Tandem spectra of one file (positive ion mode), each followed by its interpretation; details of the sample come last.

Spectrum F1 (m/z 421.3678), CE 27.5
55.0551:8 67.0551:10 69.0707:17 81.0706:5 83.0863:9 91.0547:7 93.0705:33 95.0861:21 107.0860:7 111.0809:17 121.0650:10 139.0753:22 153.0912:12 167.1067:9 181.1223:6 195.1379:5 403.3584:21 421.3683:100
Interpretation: Composition C27H49O3+; not identified further.
Assigned peaks: 421.3683 = C27H49O3+ precursor | 403.3584 = C27H47O2+ | 195.1379 = C12H19O2+ | 181.1223 = C11H17O2+ | 167.1067 = C10H15O2+ | 153.0912 = C9H13O2+ | 139.0753 = C8H11O2+ | 121.0650 = C8H9O+ | 111.0809 = C7H11O+ | 107.0860 = C8H11+ | 95.0861 = C7H11+ | 93.0705 = C7H9+ | 91.0547 = C7H7+ | 83.0863 = C6H11+ | 81.0706 = C6H9+ | 69.0707 = C5H9+ | 67.0551 = C5H7+ | 55.0551 = C4H7+

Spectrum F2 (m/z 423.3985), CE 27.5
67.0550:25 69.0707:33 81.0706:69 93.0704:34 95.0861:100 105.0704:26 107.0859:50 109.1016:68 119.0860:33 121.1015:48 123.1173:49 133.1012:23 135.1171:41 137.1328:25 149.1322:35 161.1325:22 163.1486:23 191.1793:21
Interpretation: Composition C31H51+; not identified further.
Assigned peaks: 191.1793 = C14H23+ | 163.1486 = C12H19+ | 161.1325 = C12H17+ | 149.1322 = C11H17+ | 137.1328 = C10H17+ | 135.1171 = C10H15+ | 133.1012 = C10H13+ | 123.1173 = C9H15+ | 121.1015 = C9H13+ | 119.0860 = C9H11+ | 109.1016 = C8H13+ | 107.0859 = C8H11+ | 105.0704 = C8H9+ | 95.0861 = C7H11+ | 93.0704 = C7H9+ | 81.0706 = C6H9+ | 69.0707 = C5H9+ | 67.0550 = C5H7+

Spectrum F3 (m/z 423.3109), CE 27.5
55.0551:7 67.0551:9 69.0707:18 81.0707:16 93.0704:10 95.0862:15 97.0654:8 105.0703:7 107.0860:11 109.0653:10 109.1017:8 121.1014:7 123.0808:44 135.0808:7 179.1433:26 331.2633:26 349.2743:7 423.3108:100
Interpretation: C25H43O5+; most likely C25H42O5 as [M+H]+. No structure assigned.
Assigned peaks: 423.3108 = C25H43O5+ precursor | 349.2743 = C22H37O3+ | 331.2633 = C22H35O2+ | 179.1433 = C12H19O+ | 135.0808 = C9H11O+ | 123.0808 = C8H11O+ | 121.1014 = C9H13+ | 109.1017 = C8H13+ | 109.0653 = C7H9O+ | 107.0860 = C8H11+ | 105.0703 = C8H9+ | 97.0654 = C6H9O+ | 95.0862 = C7H11+ | 93.0704 = C7H9+ | 81.0707 = C6H9+ | 69.0707 = C5H9+ | 67.0551 = C5H7+ | 55.0551 = C4H7+
Structure candidates for C25H42O5 [M+H]+, most likely first: CCCCCc1oc(C=CCCCCCCCCC(=O)OCC(O)CO)c(C)c1C (in silico) 16% | other 84%

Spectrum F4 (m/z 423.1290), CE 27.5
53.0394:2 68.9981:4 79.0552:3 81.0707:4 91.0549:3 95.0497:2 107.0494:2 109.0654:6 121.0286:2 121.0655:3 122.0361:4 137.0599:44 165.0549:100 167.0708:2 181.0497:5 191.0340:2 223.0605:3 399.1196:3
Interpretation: Tentative composition C20H23O10+.
Assigned peaks: 181.0497 = C9H9O4+ | 165.0549 = C9H9O3+ | 137.0599 = C8H9O2+ | 109.0654 = C7H9O+

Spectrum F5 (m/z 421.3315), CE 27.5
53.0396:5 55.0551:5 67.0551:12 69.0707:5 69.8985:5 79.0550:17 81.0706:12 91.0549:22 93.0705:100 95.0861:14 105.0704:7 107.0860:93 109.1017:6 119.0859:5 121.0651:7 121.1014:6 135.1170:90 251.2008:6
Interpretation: C26H45O4+; most likely C26H44O4 as [M+H]+. No structure assigned.
Assigned peaks: 251.2008 = C16H27O2+ | 135.1170 = C10H15+ | 121.1014 = C9H13+ | 121.0651 = C8H9O+ | 119.0859 = C9H11+ | 109.1017 = C8H13+ | 107.0860 = C8H11+ | 105.0704 = C8H9+ | 95.0861 = C7H11+ | 93.0705 = C7H9+ | 91.0549 = C7H7+ | 81.0706 = C6H9+ | 79.0550 = C6H7+ | 69.0707 = C5H9+ | 67.0551 = C5H7+ | 55.0551 = C4H7+ | 53.0396 = C4H5+

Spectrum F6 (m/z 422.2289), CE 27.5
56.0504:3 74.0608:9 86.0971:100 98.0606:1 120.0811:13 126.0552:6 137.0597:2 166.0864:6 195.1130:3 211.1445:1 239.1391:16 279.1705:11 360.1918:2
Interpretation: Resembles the [M+H]+ spectrum of 2-[(2R)-2-[(2R)-2-formamido-4-(methylsulfanyl)butanamido]-4-methylpentanamido]-3-phenylpropanoic acid (CSCCC(NC=O)C(=O)NC(CC(C)C)C(=O)NC(Cc1ccccc1)C(=O)O, m/z 438.2057); the precursor differs by +O -S. Ion C21H32N3O6+, neutral C21H31N3O6. Treat the relationship as a lead only. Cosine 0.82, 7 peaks.
Assigned peaks: 279.1705 = C15H23N2O3+ | 239.1391 = C12H19N2O3+ | 211.1445 = C11H19N2O2+ | 166.0864 = C9H12NO2+ | 120.0811 = C8H10N+ | 86.0971 = C5H12N+ | 56.0504 = C3H6N+

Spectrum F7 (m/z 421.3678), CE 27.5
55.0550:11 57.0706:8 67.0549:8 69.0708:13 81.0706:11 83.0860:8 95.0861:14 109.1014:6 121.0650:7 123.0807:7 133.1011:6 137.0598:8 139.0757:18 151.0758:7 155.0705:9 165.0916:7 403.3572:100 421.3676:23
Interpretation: Composition C27H49O3+; not identified further.
Assigned peaks: 421.3676 = C27H49O3+ precursor | 403.3572 = C27H47O2+ | 165.0916 = C10H13O2+ | 155.0705 = C8H11O3+ | 151.0758 = C9H11O2+ | 139.0757 = C8H11O2+ | 137.0598 = C8H9O2+ | 133.1011 = C10H13+ | 123.0807 = C8H11O+ | 121.0650 = C8H9O+ | 109.1014 = C8H13+ | 95.0861 = C7H11+ | 83.0860 = C6H11+ | 81.0706 = C6H9+ | 69.0708 = C5H9+ | 67.0549 = C5H7+ | 57.0706 = C4H9+ | 55.0550 = C4H7+

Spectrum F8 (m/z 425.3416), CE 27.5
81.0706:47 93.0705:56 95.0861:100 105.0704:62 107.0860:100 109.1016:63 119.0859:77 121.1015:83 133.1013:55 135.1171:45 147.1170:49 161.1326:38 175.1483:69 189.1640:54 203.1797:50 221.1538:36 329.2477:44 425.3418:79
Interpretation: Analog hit: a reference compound | CC(=CCCC(C)C1CCC2(C)C3=CCC4C(C)(C)C(=O)CCC4(C)C3CCC12C)C(=O)O | [M+H]+ | delta -30.0106 | -CH2O. Formula C29H44O2, [M+H]+. The scaffold is a hypothesis.
Assigned peaks: 425.3418 = C29H45O2+ precursor | 221.1538 = C14H21O2+ | 203.1797 = C15H23+ | 189.1640 = C14H21+ | 175.1483 = C13H19+ | 161.1326 = C12H17+ | 147.1170 = C11H15+ | 135.1171 = C10H15+ | 133.1013 = C10H13+ | 121.1015 = C9H13+ | 119.0859 = C9H11+ | 109.1016 = C8H13+ | 107.0860 = C8H11+ | 105.0704 = C8H9+ | 95.0861 = C7H11+ | 93.0705 = C7H9+ | 81.0706 = C6H9+

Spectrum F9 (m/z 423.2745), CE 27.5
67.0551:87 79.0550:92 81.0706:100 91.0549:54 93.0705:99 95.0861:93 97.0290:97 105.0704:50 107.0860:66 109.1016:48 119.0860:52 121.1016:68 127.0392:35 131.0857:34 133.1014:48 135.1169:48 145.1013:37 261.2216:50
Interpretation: Composition C24H39O6+; not identified further.
Assigned peaks: 261.2216 = C18H29O+ | 145.1013 = C11H13+ | 135.1169 = C10H15+ | 133.1014 = C10H13+ | 131.0857 = C10H11+ | 127.0392 = C6H7O3+ | 121.1016 = C9H13+ | 119.0860 = C9H11+ | 109.1016 = C8H13+ | 107.0860 = C8H11+ | 105.0704 = C8H9+ | 97.0290 = C5H5O2+ | 95.0861 = C7H11+ | 93.0705 = C7H9+ | 91.0549 = C7H7+ | 81.0706 = C6H9+ | 79.0550 = C6H7+ | 67.0551 = C5H7+

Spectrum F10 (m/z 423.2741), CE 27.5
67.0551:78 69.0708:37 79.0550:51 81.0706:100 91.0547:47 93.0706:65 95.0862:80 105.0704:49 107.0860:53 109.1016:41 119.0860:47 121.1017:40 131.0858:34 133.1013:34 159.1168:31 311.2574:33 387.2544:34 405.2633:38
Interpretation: Composition C24H39O6+; not identified further.
Assigned peaks: 405.2633 = C24H37O5+ | 387.2544 = C24H35O4+ | 159.1168 = C12H15+ | 133.1013 = C10H13+ | 131.0858 = C10H11+ | 121.1017 = C9H13+ | 119.0860 = C9H11+ | 109.1016 = C8H13+ | 107.0860 = C8H11+ | 105.0704 = C8H9+ | 95.0862 = C7H11+ | 93.0706 = C7H9+ | 91.0547 = C7H7+ | 81.0706 = C6H9+ | 79.0550 = C6H7+ | 69.0708 = C5H9+ | 67.0551 = C5H7+

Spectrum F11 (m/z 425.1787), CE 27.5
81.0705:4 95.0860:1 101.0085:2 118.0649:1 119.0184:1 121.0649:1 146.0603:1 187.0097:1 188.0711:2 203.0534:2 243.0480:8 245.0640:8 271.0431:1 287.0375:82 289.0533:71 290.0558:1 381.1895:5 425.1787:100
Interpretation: C19H30NaO9+; most likely C19H30O9 as [M+Na]+. No structure assigned.
Assigned peaks: 425.1787 = C19H30NaO9+ precursor | 381.1895 = C18H30NaO7+ | 289.0533 = C9H14NaO9+ | 287.0375 = C9H12NaO9+ | 245.0640 = C8H14NaO7+ | 243.0480 = C8H12NaO7+ | 81.0705 = C6H9+
Structure candidates for C19H30O9 [M+Na]+, most likely first: C=CC(C)(CCC=C(C)C)OC1OC(COC(=O)CC(=O)O)C(O)C(O)C1O 49% | CC(C)=CCCC(C)=CCOC1OC(COC(=O)CC(=O)O)C(O)C(O)C1O 18% | other 33%

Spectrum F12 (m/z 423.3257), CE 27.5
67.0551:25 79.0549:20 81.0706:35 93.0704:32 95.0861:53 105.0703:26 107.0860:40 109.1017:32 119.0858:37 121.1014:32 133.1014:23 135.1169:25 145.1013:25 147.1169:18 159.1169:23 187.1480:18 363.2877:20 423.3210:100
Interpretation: Level 4: C29H43O2+.
Assigned peaks: 187.1480 = C14H19+ | 159.1169 = C12H15+ | 147.1169 = C11H15+ | 145.1013 = C11H13+ | 135.1169 = C10H15+ | 133.1014 = C10H13+ | 121.1014 = C9H13+ | 119.0858 = C9H11+ | 109.1017 = C8H13+ | 107.0860 = C8H11+ | 105.0703 = C8H9+ | 95.0861 = C7H11+ | 93.0704 = C7H9+ | 81.0706 = C6H9+ | 79.0549 = C6H7+ | 67.0551 = C5H7+

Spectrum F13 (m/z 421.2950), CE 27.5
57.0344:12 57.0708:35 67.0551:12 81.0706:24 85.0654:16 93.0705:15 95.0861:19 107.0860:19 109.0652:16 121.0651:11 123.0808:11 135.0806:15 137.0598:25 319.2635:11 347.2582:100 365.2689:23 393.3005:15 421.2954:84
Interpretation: Composition C25H41O5+; not identified further.
Assigned peaks: 421.2954 = C25H41O5+ precursor | 393.3005 = C24H41O4+ | 365.2689 = C22H37O4+ | 347.2582 = C22H35O3+ | 319.2635 = C21H35O2+ | 137.0598 = C8H9O2+ | 135.0806 = C9H11O+ | 123.0808 = C8H11O+ | 121.0651 = C8H9O+ | 109.0652 = C7H9O+ | 107.0860 = C8H11+ | 95.0861 = C7H11+ | 93.0705 = C7H9+ | 85.0654 = C5H9O+ | 81.0706 = C6H9+ | 67.0551 = C5H7+ | 57.0708 = C4H9+ | 57.0344 = C3H5O+

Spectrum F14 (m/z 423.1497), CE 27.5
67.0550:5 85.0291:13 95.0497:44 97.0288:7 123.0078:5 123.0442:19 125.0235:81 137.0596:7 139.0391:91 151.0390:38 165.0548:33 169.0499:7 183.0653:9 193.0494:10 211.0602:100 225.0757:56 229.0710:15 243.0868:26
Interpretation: C17H27O12+; most likely C17H26O12 as [M+H]+. No structure assigned. Class: Prenol lipids.
Assigned peaks: 243.0868 = C11H15O6+ | 229.0710 = C10H13O6+ | 225.0757 = C11H13O5+ | 211.0602 = C10H11O5+ | 193.0494 = C10H9O4+ | 183.0653 = C9H11O4+ | 169.0499 = C8H9O4+ | 165.0548 = C9H9O3+ | 151.0390 = C8H7O3+ | 139.0391 = C7H7O3+ | 137.0596 = C8H9O2+ | 125.0235 = C6H5O3+ | 123.0442 = C7H7O2+ | 97.0288 = C5H5O2+ | 95.0497 = C6H7O+ | 85.0291 = C4H5O2+ | 67.0550 = C5H7+

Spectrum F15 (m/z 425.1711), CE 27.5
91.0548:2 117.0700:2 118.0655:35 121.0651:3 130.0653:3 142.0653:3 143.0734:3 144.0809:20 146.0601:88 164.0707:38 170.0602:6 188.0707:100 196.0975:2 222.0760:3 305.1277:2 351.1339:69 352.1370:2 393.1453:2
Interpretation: C23H25N2O6+; most likely C23H24N2O6 as [M+H]+. No structure assigned.
Assigned peaks: 351.1339 = C20H19N2O4+ | 188.0707 = C11H10NO2+ | 170.0602 = C11H8NO+ | 164.0707 = C9H10NO2+ | 146.0601 = C9H8NO+ | 144.0809 = C10H10N+ | 118.0655 = C8H8N+

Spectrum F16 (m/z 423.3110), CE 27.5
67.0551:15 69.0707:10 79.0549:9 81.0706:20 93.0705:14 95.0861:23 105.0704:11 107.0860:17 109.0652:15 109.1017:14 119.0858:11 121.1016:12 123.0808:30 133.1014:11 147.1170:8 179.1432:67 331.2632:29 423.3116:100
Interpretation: Level 3: related to MG 18:3, with +C4H6O (+70.0419 Da). Ion C25H43O5+, neutral C25H42O5. Treat the relationship as a lead only.
Assigned peaks: 423.3116 = C25H43O5+ precursor | 331.2632 = C22H35O2+ | 179.1432 = C12H19O+ | 147.1170 = C11H15+ | 133.1014 = C10H13+ | 121.1016 = C9H13+ | 119.0858 = C9H11+ | 109.1017 = C8H13+ | 107.0860 = C8H11+ | 105.0704 = C8H9+ | 95.0861 = C7H11+ | 93.0705 = C7H9+ | 81.0706 = C6H9+ | 79.0549 = C6H7+ | 69.0707 = C5H9+ | 67.0551 = C5H7+

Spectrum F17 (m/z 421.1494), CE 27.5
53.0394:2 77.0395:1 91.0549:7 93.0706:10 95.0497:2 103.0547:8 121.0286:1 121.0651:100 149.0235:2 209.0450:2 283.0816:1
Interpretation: C21H25O9+; most likely C21H24O9 as [M+H]+. No structure assigned.
Assigned peaks: 121.0651 = C8H9O+ | 103.0547 = C8H7+ | 93.0706 = C7H9+ | 91.0549 = C7H7+
Structure candidates for C21H24O9 [M+H]+, most likely first: COC(=O)C1=COC(COC(C)=O)C(C=O)C1CC(=O)OCCc1ccc(O)cc1 24% | other 76%

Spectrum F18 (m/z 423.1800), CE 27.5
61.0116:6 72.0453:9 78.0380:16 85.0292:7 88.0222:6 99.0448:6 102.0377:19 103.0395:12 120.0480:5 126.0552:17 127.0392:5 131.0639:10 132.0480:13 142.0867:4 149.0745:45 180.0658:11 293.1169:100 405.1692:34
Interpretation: C17H31N2O8S+; most likely C17H30N2O8S as [M+H]+. No structure assigned.
Assigned peaks: 405.1692 = C17H29N2O7S+ | 293.1169 = C11H21N2O5S+ | 180.0658 = C9H10NO3+ | 149.0745 = C5H13N2OS+ | 142.0867 = C7H12NO2+ | 132.0480 = C5H10NOS+ | 131.0639 = C5H11N2S+ | 127.0392 = C6H7O3+ | 126.0552 = C6H8NO2+ | 120.0480 = C4H10NOS+ | 103.0395 = C4H7O3+ | 102.0377 = C4H8NS+ | 99.0448 = C5H7O2+ | 88.0222 = C3H6NS+ | 85.0292 = C4H5O2+ | 78.0380 = C2H8NS+ | 72.0453 = C3H6NO+ | 61.0116 = C2H5S+
Structure candidates for C17H30N2O8S [M+H]+, most likely first: CC(C)(CO)C(O)C(=O)NCCC(=O)NCCSC(=O)CC(O)CCC(=O)O 11% | CC(O)(CC(=O)O)CC(=O)SCCNC(=O)CCNC(=O)C(O)C(C)(C)CO (in silico) 5% | other 84%

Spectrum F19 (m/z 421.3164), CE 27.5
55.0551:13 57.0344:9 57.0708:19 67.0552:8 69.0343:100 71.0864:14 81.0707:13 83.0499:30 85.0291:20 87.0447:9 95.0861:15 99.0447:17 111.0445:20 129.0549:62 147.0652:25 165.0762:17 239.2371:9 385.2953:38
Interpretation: C22H45O7+; most likely C22H44O7 as [M+H]+. No structure assigned.
Assigned peaks: 385.2953 = C22H41O5+ | 239.2371 = C16H31O+ | 165.0762 = C6H13O5+ | 147.0652 = C6H11O4+ | 129.0549 = C6H9O3+ | 111.0445 = C6H7O2+ | 99.0447 = C5H7O2+ | 95.0861 = C7H11+ | 87.0447 = C4H7O2+ | 85.0291 = C4H5O2+ | 83.0499 = C5H7O+ | 81.0707 = C6H9+ | 71.0864 = C5H11+ | 69.0343 = C4H5O+ | 67.0552 = C5H7+ | 57.0708 = C4H9+ | 57.0344 = C3H5O+ | 55.0551 = C4H7+
Structure candidates for C22H44O7 [M+H]+, most likely first: 2,3,4,5,6-pentahydroxyhexyl hexadecanoate, CCCCCCCCCCCCCCCC(=O)OCC(O)C(O)C(O)C(O)CO 19% | CCCCCCCCCCCCCCCC(=O)OC(C(O)CO)C(O)C(O)CO 11% | other 70%

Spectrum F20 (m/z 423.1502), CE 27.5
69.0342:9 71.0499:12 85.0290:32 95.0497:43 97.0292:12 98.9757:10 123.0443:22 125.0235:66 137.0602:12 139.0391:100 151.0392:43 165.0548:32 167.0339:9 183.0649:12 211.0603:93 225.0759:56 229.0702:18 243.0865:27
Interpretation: C17H27O12+; most likely C17H26O12 as [M+H]+. No structure assigned.
Assigned peaks: 243.0865 = C11H15O6+ | 225.0759 = C11H13O5+ | 211.0603 = C10H11O5+ | 183.0649 = C9H11O4+ | 167.0339 = C8H7O4+ | 165.0548 = C9H9O3+ | 151.0392 = C8H7O3+ | 139.0391 = C7H7O3+ | 137.0602 = C8H9O2+ | 125.0235 = C6H5O3+ | 123.0443 = C7H7O2+ | 97.0292 = C5H5O2+ | 95.0497 = C6H7O+ | 85.0290 = C4H5O2+ | 71.0499 = C4H7O+ | 69.0342 = C4H5O+

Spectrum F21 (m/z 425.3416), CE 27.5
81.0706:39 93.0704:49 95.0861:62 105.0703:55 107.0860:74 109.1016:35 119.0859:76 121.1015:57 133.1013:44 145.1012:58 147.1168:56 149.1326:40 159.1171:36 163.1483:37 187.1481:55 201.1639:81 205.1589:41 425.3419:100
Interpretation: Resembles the [M+H-H2O]+ spectrum of Asiatic Acid (CC1CCC2(C(=O)O)CCC3(C)C(=CCC4C5(C)CC(O)C(O)C(C)(CO)C5CCC43C)C2C1C, m/z 471.3469); the precursor differs by -CH2O2. That gives C29H45O2+. The formula is firmer than the structure.
Assigned peaks: 425.3419 = C29H45O2+ precursor | 205.1589 = C14H21O+ | 201.1639 = C15H21+ | 187.1481 = C14H19+ | 163.1483 = C12H19+ | 159.1171 = C12H15+ | 149.1326 = C11H17+ | 147.1168 = C11H15+ | 145.1012 = C11H13+ | 133.1013 = C10H13+ | 121.1015 = C9H13+ | 119.0859 = C9H11+ | 109.1016 = C8H13+ | 107.0860 = C8H11+ | 105.0703 = C8H9+ | 95.0861 = C7H11+ | 93.0704 = C7H9+ | 81.0706 = C6H9+

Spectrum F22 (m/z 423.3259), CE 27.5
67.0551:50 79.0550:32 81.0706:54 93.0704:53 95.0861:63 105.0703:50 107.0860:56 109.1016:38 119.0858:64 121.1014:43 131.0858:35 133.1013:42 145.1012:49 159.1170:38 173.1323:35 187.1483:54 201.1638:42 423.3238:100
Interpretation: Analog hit: enoxolone | CC1(C(=O)O)CCC2(C)CCC3(C)C(=CC(=O)C4C5(C)CCC(O)C(C)(C)C5CCC43C)C2C1 | [M+H-H2O]+ | delta -30.0106 | -CH2O. Ion formula C29H43O2+. The formula is firmer than the structure.
Assigned peaks: 423.3238 = C29H43O2+ precursor | 201.1638 = C15H21+ | 187.1483 = C14H19+ | 173.1323 = C13H17+ | 159.1170 = C12H15+ | 145.1012 = C11H13+ | 133.1013 = C10H13+ | 131.0858 = C10H11+ | 121.1014 = C9H13+ | 119.0858 = C9H11+ | 109.1016 = C8H13+ | 107.0860 = C8H11+ | 105.0703 = C8H9+ | 95.0861 = C7H11+ | 93.0704 = C7H9+ | 81.0706 = C6H9+ | 79.0550 = C6H7+ | 67.0551 = C5H7+

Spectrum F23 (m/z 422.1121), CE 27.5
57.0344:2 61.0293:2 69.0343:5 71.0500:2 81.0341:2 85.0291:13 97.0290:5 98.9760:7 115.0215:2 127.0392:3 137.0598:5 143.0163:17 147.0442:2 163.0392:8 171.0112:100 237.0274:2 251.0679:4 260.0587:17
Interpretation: C16H24NO10S+; most likely C16H23NO10S as [M+H]+. No structure assigned.
Assigned peaks: 260.0587 = C10H14NO5S+ | 171.0112 = C7H7O3S+ | 163.0392 = C9H7O3+ | 143.0163 = C6H7O2S+ | 137.0598 = C8H9O2+ | 97.0290 = C5H5O2+ | 85.0291 = C4H5O2+ | 69.0343 = C4H5O+

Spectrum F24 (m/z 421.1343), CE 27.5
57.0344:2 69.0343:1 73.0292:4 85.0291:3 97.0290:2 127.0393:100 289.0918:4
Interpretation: C17H24O12, [M+H]+, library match (level 2). SMILES Cc1occc(=O)c1OC1OC(COC2OCC(O)(CO)C2O)C(O)C(O)C1O No standard was run, so an isomer is possible. Compound class: Organooxygen compounds. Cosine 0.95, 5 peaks.
Assigned peaks: 127.0393 = C6H7O3+ | 97.0290 = C5H5O2+ | 85.0291 = C4H5O2+ | 69.0343 = C4H5O+ | 57.0344 = C3H5O+

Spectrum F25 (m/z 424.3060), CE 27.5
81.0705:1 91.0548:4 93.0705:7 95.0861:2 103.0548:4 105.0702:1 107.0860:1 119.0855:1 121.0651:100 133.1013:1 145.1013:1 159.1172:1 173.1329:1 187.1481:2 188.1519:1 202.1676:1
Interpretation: Composition C24H42NO5+; not identified further.
Assigned peaks: 121.0651 = C8H9O+ | 93.0705 = C7H9+

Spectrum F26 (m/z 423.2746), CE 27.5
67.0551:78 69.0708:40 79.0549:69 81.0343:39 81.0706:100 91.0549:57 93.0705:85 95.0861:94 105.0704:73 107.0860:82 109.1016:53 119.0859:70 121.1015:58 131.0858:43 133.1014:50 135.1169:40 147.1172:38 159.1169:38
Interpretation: Level 3: related to the [M+H]+ ion of Dihydrotestosterone, CC12CCC3C(CCC4CC(=O)CCC43C)C1CCC2O, with +C5H8O4 (+132.0423 Da). That gives C24H38O6 ([M+H]+). Treat the relationship as a lead only.
Assigned peaks: 159.1169 = C12H15+ | 147.1172 = C11H15+ | 135.1169 = C10H15+ | 133.1014 = C10H13+ | 131.0858 = C10H11+ | 121.1015 = C9H13+ | 119.0859 = C9H11+ | 109.1016 = C8H13+ | 107.0860 = C8H11+ | 105.0704 = C8H9+ | 95.0861 = C7H11+ | 93.0705 = C7H9+ | 91.0549 = C7H7+ | 81.0706 = C6H9+ | 79.0549 = C6H7+ | 69.0708 = C5H9+ | 67.0551 = C5H7+

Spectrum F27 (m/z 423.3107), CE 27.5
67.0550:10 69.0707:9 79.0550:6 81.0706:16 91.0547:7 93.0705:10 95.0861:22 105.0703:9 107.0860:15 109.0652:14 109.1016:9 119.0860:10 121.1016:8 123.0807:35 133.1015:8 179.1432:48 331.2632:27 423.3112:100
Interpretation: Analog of MG 18:3; mass difference +70.0419, +C4H6O. Ion C25H43O5+, neutral C25H42O5. The scaffold is a hypothesis.
Assigned peaks: 423.3112 = C25H43O5+ precursor | 331.2632 = C22H35O2+ | 179.1432 = C12H19O+ | 133.1015 = C10H13+ | 121.1016 = C9H13+ | 119.0860 = C9H11+ | 109.1016 = C8H13+ | 107.0860 = C8H11+ | 105.0703 = C8H9+ | 95.0861 = C7H11+ | 93.0705 = C7H9+ | 91.0547 = C7H7+ | 81.0706 = C6H9+ | 79.0550 = C6H7+ | 69.0707 = C5H9+ | 67.0550 = C5H7+

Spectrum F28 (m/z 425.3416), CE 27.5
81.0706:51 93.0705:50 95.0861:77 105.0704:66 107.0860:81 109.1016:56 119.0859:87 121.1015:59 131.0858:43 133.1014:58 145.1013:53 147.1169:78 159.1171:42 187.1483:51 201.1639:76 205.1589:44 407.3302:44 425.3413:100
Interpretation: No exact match. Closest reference: Asiatic Acid, CC1CCC2(C(=O)O)CCC3(C)C(=CCC4C5(C)CC(O)C(O)C(C)(CO)C5CCC43C)C2C1C ([M+H-H2O]+ 471.3469), shifted by -46.0055 (-CH2O2). That gives C29H45O2+. The formula is firmer than the structure.
Assigned peaks: 425.3413 = C29H45O2+ precursor | 205.1589 = C14H21O+ | 201.1639 = C15H21+ | 187.1483 = C14H19+ | 159.1171 = C12H15+ | 147.1169 = C11H15+ | 145.1013 = C11H13+ | 133.1014 = C10H13+ | 131.0858 = C10H11+ | 121.1015 = C9H13+ | 119.0859 = C9H11+ | 109.1016 = C8H13+ | 107.0860 = C8H11+ | 105.0704 = C8H9+ | 95.0861 = C7H11+ | 93.0705 = C7H9+ | 81.0706 = C6H9+

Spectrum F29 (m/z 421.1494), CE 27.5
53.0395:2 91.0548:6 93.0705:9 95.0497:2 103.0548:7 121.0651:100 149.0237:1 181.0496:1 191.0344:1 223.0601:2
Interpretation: C21H25O9+; most likely C21H24O9 as [M+H]+. No structure assigned.
Assigned peaks: 121.0651 = C8H9O+ | 103.0548 = C8H7+ | 93.0705 = C7H9+ | 91.0548 = C7H7+
Structure candidates for C21H24O9 [M+H]+, most likely first: COC(=O)C1=COC(COC(C)=O)C(C=O)C1CC(=O)OCCc1ccc(O)cc1 24% | other 76%

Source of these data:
Study organism: Osmanthus fragrans
Acquired on: Q Exactive
Project: Reference metabolome of Osmanthus fragrans, several tissues, redundant spectra removed
